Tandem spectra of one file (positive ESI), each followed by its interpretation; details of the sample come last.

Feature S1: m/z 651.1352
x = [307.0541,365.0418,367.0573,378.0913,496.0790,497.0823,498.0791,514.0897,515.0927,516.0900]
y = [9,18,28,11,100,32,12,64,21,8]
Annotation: Ion C34H27N4O6S2+, likely [M+H]+ of C34H26N4O6S2; structure open. Likely class: Benzene and substituted derivatives. Elutes at 25.1 min.
Peak formulas, by exact mass: 496.0790: C27H18N3O3S2+ (C7H9NO3 lost); 514.0897: C27H20N3O4S2+ (C7H7NO2 lost); 516.0900: C31H18NO5S+ (C3H9N3OS lost)

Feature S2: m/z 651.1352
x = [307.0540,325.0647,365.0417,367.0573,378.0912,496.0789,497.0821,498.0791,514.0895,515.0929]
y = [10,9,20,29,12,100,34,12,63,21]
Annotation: Ion C34H27N4O6S2+, likely [M+H]+ of C34H26N4O6S2; structure open. Likely class: Benzene and substituted derivatives. Elutes at 25.2 min.
Peak formulas, by exact mass: 496.0789: C27H18N3O3S2+ (C7H9NO3 lost); 514.0895: C27H20N3O4S2+ (C7H7NO2 lost)

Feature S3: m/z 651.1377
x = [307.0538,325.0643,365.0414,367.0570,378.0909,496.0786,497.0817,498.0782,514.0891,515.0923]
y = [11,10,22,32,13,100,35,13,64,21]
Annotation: Ion C34H27N4O6S2+, likely [M+H]+ of C34H26N4O6S2; structure open. Likely class: Benzene and substituted derivatives. Elutes at 25.2 min.
Peak formulas, by exact mass: 496.0786: C27H18N3O3S2+ (C7H9NO3 lost); 514.0891: C27H20N3O4S2+ (C7H7NO2 lost)

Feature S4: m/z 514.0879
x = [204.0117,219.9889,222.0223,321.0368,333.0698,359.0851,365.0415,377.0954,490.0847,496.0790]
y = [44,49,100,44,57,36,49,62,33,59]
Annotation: Ion formula C27H20N3O4S2+; adduct and structure open. May be an in-source fragment. Elutes at 25.2 min.
Peak formulas, by exact mass: 219.9889: C10H6NOS2+; 222.0223: C10H8NO3S+; 333.0698: C19H13N2O2S+ (C8H7NO2S lost); 359.0851: C21H15N2O2S+ (C6H5NO2S lost); 365.0415: C19H13N2O2S2+ (C8H7NO2 lost); 377.0954: C21H17N2O3S+ (C6H3NOS lost); 496.0790: C27H18N3O3S2+ (H2O lost)

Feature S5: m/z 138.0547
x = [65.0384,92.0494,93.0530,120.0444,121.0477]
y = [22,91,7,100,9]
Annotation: Ion formula C7H8NO2+; adduct and structure open. Likely class: Benzene and substituted derivatives. Elutes at 25.2 min.
Peak formulas, by exact mass: 65.0384: C5H5+ (C2H3NO2 lost); 92.0494: C6H6N+ (CH2O2 lost); 120.0444: C7H6NO+ (H2O lost)

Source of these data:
Organism: Pseudomonas aeruginosa
MS platform: maXis
Preparation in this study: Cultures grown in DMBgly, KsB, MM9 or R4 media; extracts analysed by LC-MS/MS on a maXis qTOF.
This injection: strain: TUEPA; medium: DMBgly
Study: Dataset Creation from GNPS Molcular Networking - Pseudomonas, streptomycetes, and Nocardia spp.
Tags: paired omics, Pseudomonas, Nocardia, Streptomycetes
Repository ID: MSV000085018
